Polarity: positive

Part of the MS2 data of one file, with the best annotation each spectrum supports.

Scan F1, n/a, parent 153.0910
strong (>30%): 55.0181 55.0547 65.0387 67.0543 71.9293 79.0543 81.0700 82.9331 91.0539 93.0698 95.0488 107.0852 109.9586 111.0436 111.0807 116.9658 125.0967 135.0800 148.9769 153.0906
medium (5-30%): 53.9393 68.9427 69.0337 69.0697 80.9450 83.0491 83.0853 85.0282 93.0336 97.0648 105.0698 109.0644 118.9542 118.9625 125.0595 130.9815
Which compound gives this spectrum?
Best ion formula, uncertain: C9H13O2+.
Annotated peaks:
  55.0181: C3H3O+ (loss of C6H10O)
  55.0547: C4H7+ (loss of C5H6O2)
  65.0387: C5H5+ (loss of C4H8O2)
  67.0543: C5H7+ (loss of C4H6O2)
  69.0337: C4H5O+ (loss of C5H8O)
  69.0697: C5H9+ (loss of C4H4O2)
  79.0543: C6H7+ (loss of C3H6O2)
  81.0700: C6H9+ (loss of C3H4O2)
  83.0491: C5H7O+ (loss of C4H6O)
  83.0853: C6H11+ (loss of C3H2O2)
  85.0282: C4H5O2+ (loss of C5H8)
  91.0539: C7H7+ (loss of C2H6O2)
  93.0336: C6H5O+ (loss of C3H8O)
  93.0698: C7H9+ (loss of C2H4O2)
  95.0488: C6H7O+ (loss of C3H6O)
  97.0648: C6H9O+ (loss of C3H4O)
  105.0698: C8H9+ (loss of CH4O2)
  107.0852: C8H11+ (loss of CH2O2)
  109.0644: C7H9O+ (loss of C2H4O)
  111.0436: C6H7O2+ (loss of C3H6)
  111.0807: C7H11O+ (loss of C2H2O)
  125.0595: C7H9O2+ (loss of C2H4)
  125.0967: C8H13O+ (loss of CO)
  135.0800: C9H11O+ (loss of H2O)
  153.0906: precursor

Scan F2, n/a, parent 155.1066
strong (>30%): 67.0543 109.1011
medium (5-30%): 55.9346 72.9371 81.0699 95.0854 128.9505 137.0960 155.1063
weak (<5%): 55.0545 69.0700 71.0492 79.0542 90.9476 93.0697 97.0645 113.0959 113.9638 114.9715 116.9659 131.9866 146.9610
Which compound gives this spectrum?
Likely formula C9H14O2 ([M+H]+, ion C9H15O2+).
Annotated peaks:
  67.0543: C5H7+ (loss of C4H8O2)
  79.0542: C6H7+ (loss of C3H8O2)
  81.0699: C6H9+ (loss of C3H6O2)
  95.0854: C7H11+ (loss of C2H4O2)
  109.1011: C8H13+ (loss of CH2O2)
  137.0960: C9H13O+ (loss of H2O)
  155.1063: precursor

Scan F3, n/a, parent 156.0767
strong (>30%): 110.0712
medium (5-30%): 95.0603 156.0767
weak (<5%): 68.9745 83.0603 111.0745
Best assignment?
histidine, NC(Cc1c[nH]cn1)C(=O)O; C6H9N3O2, [M+H]+. No standard was run. Likely class: Carboxylic acids and derivatives.
Annotated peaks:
  95.0603: C5H7N2+ (loss of CH3NO2)
  110.0712: C5H8N3+ histidine immonium
  156.0767: precursor
Candidates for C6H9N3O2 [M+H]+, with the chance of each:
  histidine, NC(Cc1c[nH]cn1)C(=O)O 91%
  not listed 9%
